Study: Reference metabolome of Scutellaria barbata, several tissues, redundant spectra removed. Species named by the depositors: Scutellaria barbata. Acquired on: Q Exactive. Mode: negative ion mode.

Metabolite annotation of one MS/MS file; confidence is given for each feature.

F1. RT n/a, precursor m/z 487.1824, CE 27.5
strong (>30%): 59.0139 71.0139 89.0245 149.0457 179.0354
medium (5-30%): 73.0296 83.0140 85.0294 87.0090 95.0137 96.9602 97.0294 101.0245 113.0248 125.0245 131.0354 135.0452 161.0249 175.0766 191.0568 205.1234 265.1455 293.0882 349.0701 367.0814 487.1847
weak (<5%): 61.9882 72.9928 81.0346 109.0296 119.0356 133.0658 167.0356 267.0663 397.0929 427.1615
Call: Ion formula C22H31O12-; adduct and structure open.
Fragment ions: m/z 59.0139 C2H3O2-; m/z 71.0139 C3H3O2-; m/z 73.0296 C3H5O2-; m/z 81.0346 C5H5O-; m/z 83.0140 C4H3O2-; m/z 85.0294 C4H5O2-; m/z 87.0090 C3H3O3-; m/z 89.0245 C3H5O3-; m/z 95.0137 C5H3O2-; m/z 97.0294 C5H5O2-; m/z 101.0245 C4H5O3-; m/z 109.0296 C6H5O2-; m/z 113.0248 C5H5O3-; m/z 125.0245 C6H5O3-; m/z 131.0354 C5H7O4-; m/z 133.0658 C9H9O-; m/z 135.0452 C8H7O2-; m/z 149.0457 C5H9O5-; m/z 161.0249 C9H5O3-; m/z 175.0766 C11H11O2-; m/z 179.0354 C9H7O4-; m/z 191.0568 C7H11O6-; m/z 205.1234 C13H17O2-; m/z 265.1455 C15H21O4-; m/z 293.0882 C11H17O9-; m/z 427.1615 C20H27O10- loss of C2H4O2; m/z 487.1847 precursor

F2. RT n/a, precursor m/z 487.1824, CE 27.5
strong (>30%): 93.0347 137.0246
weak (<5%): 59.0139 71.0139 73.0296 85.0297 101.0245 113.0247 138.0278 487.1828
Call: Ion formula C22H31O12-; adduct and structure open.
Fragment ions: m/z 93.0347 C6H5O-; m/z 137.0246 C7H5O3-; m/z 487.1828 precursor

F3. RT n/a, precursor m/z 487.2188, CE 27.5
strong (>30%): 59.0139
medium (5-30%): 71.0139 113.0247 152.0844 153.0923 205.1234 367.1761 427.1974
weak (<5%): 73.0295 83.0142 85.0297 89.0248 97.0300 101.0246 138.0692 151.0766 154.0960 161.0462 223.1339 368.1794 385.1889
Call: Ion formula C23H35O11-; adduct and structure open.
Fragment ions: m/z 59.0139 C2H3O2-; m/z 71.0139 C3H3O2-; m/z 73.0295 C3H5O2-; m/z 113.0247 C5H5O3-; m/z 153.0923 C9H13O2-; m/z 205.1234 C13H17O2-; m/z 223.1339 C13H19O3-; m/z 367.1761 C19H27O7-; m/z 427.1974 C21H31O9- loss of C2H4O2

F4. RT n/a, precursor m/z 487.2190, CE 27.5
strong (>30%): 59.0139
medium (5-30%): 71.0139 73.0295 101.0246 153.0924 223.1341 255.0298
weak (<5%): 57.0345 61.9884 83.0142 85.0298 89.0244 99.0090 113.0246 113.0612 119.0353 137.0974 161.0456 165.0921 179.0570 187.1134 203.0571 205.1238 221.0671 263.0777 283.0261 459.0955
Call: Ion formula C23H35O11-; adduct and structure open.
Fragment ions: m/z 59.0139 C2H3O2-; m/z 71.0139 C3H3O2-; m/z 73.0295 C3H5O2-; m/z 101.0246 C4H5O3-; m/z 153.0924 C9H13O2-; m/z 165.0921 C10H13O2-; m/z 223.1341 C13H19O3-

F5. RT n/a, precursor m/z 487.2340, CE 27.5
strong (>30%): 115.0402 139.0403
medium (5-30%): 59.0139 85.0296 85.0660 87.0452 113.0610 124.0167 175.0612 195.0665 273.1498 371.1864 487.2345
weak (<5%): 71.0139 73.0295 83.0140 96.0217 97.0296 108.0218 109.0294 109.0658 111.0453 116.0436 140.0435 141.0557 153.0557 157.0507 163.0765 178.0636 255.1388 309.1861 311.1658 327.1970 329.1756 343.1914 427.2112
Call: Ion C27H35O8-, likely [M-H]- of C27H36O8; structure open.
Fragment ions: m/z 59.0139 C2H3O2-; m/z 73.0295 C3H5O2-; m/z 85.0296 C4H5O2-; m/z 85.0660 C5H9O-; m/z 87.0452 C4H7O2-; m/z 97.0296 C5H5O2-; m/z 111.0453 C6H7O2-; m/z 113.0610 C6H9O2-; m/z 115.0402 C5H7O3-; m/z 139.0403 C7H7O3-; m/z 163.0765 C10H11O2-; m/z 175.0612 C7H11O5-; m/z 195.0665 C10H11O4-; m/z 273.1498 C17H21O3-; m/z 371.1864 C22H27O5-; m/z 487.2345 precursor

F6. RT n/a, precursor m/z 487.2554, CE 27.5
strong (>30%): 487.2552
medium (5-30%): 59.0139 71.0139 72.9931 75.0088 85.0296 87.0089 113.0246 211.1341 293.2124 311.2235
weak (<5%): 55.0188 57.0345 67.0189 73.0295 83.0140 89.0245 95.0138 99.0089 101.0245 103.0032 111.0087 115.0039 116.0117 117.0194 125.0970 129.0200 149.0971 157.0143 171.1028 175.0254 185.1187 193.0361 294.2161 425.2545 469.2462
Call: Ion C24H39O10-, likely [M-H]- of C24H40O10; structure open.
Fragment ions: m/z 57.0345 C3H5O-; m/z 59.0139 C2H3O2-; m/z 71.0139 C3H3O2-; m/z 72.9931 C2HO3-; m/z 75.0088 C2H3O3-; m/z 85.0296 C4H5O2-; m/z 87.0089 C3H3O3-; m/z 89.0245 C3H5O3-; m/z 95.0138 C5H3O2-; m/z 99.0089 C4H3O3-; m/z 113.0246 C5H5O3-; m/z 115.0039 C4H3O4-; m/z 117.0194 C4H5O4-; m/z 125.0970 C8H13O-; m/z 129.0200 C5H5O4-; m/z 157.0143 C6H5O5-; m/z 171.1028 C9H15O3-; m/z 175.0254 C6H7O6-; m/z 185.1187 C10H17O3-; m/z 211.1341 C12H19O3-; m/z 293.2124 C18H29O3-; m/z 311.2235 C18H31O4-; m/z 425.2545 C23H37O7- loss of CH2O3; m/z 469.2462 C24H37O9- loss of H2O; m/z 487.2552 precursor

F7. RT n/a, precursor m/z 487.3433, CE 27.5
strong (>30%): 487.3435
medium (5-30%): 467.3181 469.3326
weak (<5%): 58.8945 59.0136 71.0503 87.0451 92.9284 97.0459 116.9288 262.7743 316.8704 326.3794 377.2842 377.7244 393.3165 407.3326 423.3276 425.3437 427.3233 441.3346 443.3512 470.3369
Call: Ion formula C30H47O5-; adduct and structure open. Class: Prenol lipids.
Fragment ions: m/z 59.0136 C2H3O2-; m/z 71.0503 C4H7O-; m/z 87.0451 C4H7O2-; m/z 377.2842 C27H37O-; m/z 393.3165 C28H41O- loss of C2H6O4; m/z 407.3326 C29H43O- loss of CH4O4; m/z 423.3276 C29H43O2- loss of CH2O2 + H2O; m/z 425.3437 C29H45O2- loss of CH2O3; m/z 427.3233 C28H43O3- loss of C2H4O2; m/z 469.3326 C30H45O4- loss of H2O; m/z 487.3435 precursor

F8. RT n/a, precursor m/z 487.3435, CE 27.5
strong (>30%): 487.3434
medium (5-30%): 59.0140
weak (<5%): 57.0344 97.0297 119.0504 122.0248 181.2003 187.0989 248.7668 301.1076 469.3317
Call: Ion formula C30H47O5-; adduct and structure open.
Fragment ions: m/z 57.0344 C3H5O-; m/z 59.0140 C2H3O2-; m/z 97.0297 C5H5O2-; m/z 119.0504 C8H7O-; m/z 469.3317 C30H45O4- loss of H2O; m/z 487.3434 precursor
Chance of each structure for C30H48O5 [M-H]-: CC1CC2OC3(OC2C(C)(C)O)C1C1(C)CCC24CC25CCC(O)C(C)(C)C5CCC4C1(C)C3O 0.17; not listed 0.83
